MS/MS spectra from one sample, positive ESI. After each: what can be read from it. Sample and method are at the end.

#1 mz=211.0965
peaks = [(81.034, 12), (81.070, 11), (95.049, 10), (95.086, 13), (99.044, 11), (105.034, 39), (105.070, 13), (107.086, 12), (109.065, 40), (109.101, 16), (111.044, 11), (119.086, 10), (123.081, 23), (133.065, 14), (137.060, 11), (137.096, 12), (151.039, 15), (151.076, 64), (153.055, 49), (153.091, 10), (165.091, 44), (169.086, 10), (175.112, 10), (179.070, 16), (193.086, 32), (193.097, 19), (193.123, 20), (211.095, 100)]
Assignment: Likely formula C11H14O4 ([M+H]+, ion C11H15O4+). Eluted at 9.8 min.

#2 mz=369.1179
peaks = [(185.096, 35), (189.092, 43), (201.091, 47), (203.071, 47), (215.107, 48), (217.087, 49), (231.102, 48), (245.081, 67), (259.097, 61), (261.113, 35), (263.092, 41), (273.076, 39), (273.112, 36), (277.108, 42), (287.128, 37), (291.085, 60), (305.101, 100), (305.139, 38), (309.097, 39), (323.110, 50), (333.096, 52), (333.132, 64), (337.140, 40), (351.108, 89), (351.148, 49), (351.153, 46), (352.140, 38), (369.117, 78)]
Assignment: Likely formula C17H20O9 ([M+H]+, ion C17H21O9+). Eluted at 9.8 min.

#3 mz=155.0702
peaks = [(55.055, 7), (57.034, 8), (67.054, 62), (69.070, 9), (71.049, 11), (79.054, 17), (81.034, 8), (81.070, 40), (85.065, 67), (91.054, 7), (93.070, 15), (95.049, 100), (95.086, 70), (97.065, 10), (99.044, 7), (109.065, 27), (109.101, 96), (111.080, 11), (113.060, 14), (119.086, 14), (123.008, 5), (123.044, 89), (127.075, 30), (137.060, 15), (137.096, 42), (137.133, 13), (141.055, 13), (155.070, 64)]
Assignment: Peaks explained: 123.044 C7H7O2+, 95.049 C6H7O+, 85.065 C5H9O+. Composition C8H11O3+; not identified further. May be an in-source fragment. Eluted at 9.8 min.

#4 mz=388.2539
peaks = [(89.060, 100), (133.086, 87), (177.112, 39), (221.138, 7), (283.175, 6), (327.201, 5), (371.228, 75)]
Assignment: Octaethylene glycol, OCCOCCOCCOCCOCCOCCOCCOCCO; C16H34O9, [M+NH4]+. No standard was run. Likely class: Organooxygen compounds. Eluted at 9.7 min.
Candidates for C16H34O9 [M+NH4]+, with the chance of each: Octaethylene glycol, OCCOCCOCCOCCOCCOCCOCCOCCO (0.92) | none of these (0.08)

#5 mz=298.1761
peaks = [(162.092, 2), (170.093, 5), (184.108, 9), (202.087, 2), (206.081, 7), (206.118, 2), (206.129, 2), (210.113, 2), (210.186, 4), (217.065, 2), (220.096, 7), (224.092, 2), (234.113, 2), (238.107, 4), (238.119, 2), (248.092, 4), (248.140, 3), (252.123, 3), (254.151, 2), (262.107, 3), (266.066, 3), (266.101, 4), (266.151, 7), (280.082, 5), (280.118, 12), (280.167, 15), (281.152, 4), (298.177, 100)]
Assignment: Composition C14H24N3O4+; not identified further. Another ion of the same compound would help confirm this. Eluted at 9.8 min.

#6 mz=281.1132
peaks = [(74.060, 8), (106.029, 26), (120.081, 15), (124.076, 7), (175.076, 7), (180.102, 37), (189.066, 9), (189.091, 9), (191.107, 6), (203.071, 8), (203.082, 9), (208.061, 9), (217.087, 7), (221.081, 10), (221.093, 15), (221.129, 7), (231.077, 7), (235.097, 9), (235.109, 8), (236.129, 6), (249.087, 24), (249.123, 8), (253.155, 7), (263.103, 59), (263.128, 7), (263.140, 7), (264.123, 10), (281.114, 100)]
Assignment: Fragments: 263.103 C13H15N2O4+, 249.087 C12H13N2O4+, 180.102 C10H14NO2+, 106.029 C6H4NO+. Composition C13H17N2O5+; not identified further. Eluted at 9.9 min.

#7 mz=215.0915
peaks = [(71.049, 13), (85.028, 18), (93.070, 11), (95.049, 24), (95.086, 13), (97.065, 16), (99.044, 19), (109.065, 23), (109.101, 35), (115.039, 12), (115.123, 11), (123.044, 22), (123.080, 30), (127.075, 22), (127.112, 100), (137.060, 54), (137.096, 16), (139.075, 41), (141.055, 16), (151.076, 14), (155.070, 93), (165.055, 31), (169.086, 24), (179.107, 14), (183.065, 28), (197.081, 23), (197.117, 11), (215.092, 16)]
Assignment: Main product ions: 155.070 C8H11O3+, 139.075 C8H11O2+, 137.060 C8H9O2+, 127.112 C8H15O+. Composition C10H15O5+; not identified further. Eluted at 10.0 min.

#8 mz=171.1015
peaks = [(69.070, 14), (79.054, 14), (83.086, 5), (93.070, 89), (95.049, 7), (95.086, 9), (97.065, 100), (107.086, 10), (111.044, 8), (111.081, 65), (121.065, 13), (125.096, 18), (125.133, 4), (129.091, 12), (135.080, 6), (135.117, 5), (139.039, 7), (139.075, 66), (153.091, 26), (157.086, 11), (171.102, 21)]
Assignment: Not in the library, but it fragments like Methyl jasmonate (CCC=CCC1C(=O)CCC1CC(=O)OC) offset by -54.0470 = -C4H6. Ion C9H15O3+, neutral C9H14O3. The scaffold is a hypothesis. Eluted at 9.6 min.

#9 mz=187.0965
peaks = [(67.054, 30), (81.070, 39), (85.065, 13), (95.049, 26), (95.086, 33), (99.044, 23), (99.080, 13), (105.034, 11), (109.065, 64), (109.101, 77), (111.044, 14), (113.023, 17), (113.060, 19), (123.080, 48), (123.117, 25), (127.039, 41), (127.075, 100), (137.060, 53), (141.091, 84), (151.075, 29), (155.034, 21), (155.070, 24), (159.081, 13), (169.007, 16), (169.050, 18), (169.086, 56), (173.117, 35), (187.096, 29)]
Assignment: Assigned ions: 141.091 C8H13O2+, 127.075 C7H11O2+, 109.101 C8H13+. Likely formula C9H14O4 ([M+H]+, ion C9H15O4+). Eluted at 9.8 min.

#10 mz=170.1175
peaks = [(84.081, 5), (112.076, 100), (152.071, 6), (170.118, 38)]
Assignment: Likely formula C9H15NO2 ([M+H]+, ion C9H16NO2+). Eluted at 9.7 min.

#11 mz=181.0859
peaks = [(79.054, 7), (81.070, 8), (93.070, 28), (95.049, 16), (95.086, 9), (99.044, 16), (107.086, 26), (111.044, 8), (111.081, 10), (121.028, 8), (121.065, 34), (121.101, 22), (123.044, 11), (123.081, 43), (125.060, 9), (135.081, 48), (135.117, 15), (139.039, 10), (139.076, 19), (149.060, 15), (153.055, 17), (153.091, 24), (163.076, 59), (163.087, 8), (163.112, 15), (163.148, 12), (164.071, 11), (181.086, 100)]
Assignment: Composition C10H13O3+; not identified further. Eluted at 10.0 min.

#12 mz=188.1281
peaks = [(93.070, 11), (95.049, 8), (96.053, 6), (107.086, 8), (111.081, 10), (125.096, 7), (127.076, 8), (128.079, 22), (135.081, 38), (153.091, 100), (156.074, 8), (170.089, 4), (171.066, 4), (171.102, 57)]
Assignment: Fragments: 171.102 C9H15O3+, 153.091 C9H13O2+. Likely formula C9H14O3 ([M+NH4]+, ion C9H18NO3+). Eluted at 10.0 min.
Candidates for C9H14O3 [M+NH4]+, with the chance of each: 5-(4-oxopentyl)oxolan-2-one, CC(=O)CCCC1CCC(=O)O1 (0.22) | 6-(3-oxobutyl)oxan-2-one, CC(=O)CCC1CCCC(=O)O1 (0.04) | none of these (0.74)

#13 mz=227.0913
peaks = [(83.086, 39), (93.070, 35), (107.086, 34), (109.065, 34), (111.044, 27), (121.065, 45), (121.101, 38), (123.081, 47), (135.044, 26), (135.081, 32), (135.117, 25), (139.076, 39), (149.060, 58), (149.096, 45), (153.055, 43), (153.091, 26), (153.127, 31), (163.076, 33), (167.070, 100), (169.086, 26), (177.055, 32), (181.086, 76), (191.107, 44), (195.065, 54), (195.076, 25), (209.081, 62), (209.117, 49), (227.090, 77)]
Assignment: Composition C11H15O5+; not identified further. Eluted at 9.9 min.

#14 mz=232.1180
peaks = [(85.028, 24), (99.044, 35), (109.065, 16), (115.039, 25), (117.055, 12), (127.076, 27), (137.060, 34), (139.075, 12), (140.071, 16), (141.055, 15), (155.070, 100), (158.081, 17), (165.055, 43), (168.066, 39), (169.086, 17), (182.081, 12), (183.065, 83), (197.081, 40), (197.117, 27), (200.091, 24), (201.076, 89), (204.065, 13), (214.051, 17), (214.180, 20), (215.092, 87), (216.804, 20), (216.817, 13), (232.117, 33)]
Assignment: Composition C10H18NO5+; not identified further. Eluted at 10.0 min.

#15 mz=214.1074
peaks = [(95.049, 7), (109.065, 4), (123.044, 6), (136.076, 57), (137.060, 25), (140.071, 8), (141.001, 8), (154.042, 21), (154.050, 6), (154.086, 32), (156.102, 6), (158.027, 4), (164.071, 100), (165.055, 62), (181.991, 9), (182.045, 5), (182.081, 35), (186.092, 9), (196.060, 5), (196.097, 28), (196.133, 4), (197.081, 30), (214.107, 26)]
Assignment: Likely formula C10H15NO4 ([M+H]+, ion C10H16NO4+). Eluted at 9.6 min.

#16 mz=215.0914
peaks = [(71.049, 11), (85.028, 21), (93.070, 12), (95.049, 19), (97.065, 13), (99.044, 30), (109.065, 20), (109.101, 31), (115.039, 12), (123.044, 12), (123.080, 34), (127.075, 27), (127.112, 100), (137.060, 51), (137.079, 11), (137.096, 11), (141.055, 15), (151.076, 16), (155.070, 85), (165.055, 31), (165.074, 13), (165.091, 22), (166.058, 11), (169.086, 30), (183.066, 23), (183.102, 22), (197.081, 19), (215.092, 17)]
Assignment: Peaks explained: 155.070 C8H11O3+, 137.060 C8H9O2+, 127.112 C8H15O+. Composition C10H15O5+; not identified further. Eluted at 9.6 min.

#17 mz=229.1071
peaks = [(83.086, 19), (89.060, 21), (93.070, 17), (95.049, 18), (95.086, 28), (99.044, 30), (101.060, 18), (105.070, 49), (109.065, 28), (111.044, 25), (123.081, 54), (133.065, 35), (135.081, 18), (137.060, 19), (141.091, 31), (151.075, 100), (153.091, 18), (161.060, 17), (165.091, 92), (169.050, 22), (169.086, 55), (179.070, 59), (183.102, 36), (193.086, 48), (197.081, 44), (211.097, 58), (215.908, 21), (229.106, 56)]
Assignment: Fragments: 179.070 C10H11O3+, 165.091 C10H13O2+, 151.075 C9H11O2+. Likely formula C11H16O5 ([M+H]+, ion C11H17O5+). Eluted at 9.6 min.

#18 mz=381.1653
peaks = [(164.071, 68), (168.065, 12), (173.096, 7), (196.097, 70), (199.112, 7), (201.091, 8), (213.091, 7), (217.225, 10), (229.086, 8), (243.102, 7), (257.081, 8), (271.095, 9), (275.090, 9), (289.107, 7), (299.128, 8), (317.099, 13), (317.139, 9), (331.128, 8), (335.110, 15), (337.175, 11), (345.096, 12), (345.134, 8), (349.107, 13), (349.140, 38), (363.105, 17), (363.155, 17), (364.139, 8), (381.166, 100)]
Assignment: Composition C18H25N2O7+; not identified further. Another ion of the same compound would help confirm this. Eluted at 9.9 min.

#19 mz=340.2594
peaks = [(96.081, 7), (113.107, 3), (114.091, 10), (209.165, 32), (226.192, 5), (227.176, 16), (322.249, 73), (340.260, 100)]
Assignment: Composition C18H34N3O3+; not identified further. Eluted at 10.0 min.

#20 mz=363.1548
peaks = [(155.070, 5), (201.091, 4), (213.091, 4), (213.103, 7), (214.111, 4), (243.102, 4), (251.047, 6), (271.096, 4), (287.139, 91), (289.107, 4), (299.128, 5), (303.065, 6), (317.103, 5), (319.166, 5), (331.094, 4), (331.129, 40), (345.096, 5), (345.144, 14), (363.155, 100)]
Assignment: Fragment formulas: 345.144 C18H21N2O5+, 331.129 C17H19N2O5+, 319.166 C17H23N2O4+, 317.103 C17H17O6+, 287.139 C16H19N2O3+, 213.103 C13H13N2O+. Composition C18H23N2O6+; not identified further. Co-elutes with scan 18, which gives this ion as a fragment: possibly formed in the source. Eluted at 9.9 min.

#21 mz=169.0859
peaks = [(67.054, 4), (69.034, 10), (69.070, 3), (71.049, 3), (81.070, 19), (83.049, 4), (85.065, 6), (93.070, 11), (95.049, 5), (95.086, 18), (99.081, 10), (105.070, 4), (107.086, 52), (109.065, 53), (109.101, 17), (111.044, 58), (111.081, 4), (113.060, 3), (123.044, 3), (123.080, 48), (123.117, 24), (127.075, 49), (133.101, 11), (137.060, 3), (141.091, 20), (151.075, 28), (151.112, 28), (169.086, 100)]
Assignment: Composition C9H13O3+; not identified further. Eluted at 9.6 min.

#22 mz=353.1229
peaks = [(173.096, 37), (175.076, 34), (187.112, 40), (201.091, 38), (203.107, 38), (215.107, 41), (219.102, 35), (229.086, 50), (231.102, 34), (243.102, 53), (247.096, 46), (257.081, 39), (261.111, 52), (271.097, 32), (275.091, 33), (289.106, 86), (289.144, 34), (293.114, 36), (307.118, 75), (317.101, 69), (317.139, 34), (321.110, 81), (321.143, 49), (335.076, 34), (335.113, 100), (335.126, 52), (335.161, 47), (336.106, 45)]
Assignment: Assigned ions: 335.113 C17H19O7+, 317.101 C17H17O6+, 307.118 C16H19O6+. Likely formula C17H20O8 ([M+H]+, ion C17H21O8+). Eluted at 9.7 min.

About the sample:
Listed for the study as a whole: Synechococcus, environmental samples
Acquired on: Q Exactive HF
Preparation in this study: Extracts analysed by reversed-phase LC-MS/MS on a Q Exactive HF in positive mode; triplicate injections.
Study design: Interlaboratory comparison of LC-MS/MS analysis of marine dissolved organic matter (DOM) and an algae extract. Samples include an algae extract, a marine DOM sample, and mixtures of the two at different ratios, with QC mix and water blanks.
Method: positive mode LC-MS/MS, Q Exactive HF
Title: DOM Interlab-LCMS 2021 - Lab24
MassIVE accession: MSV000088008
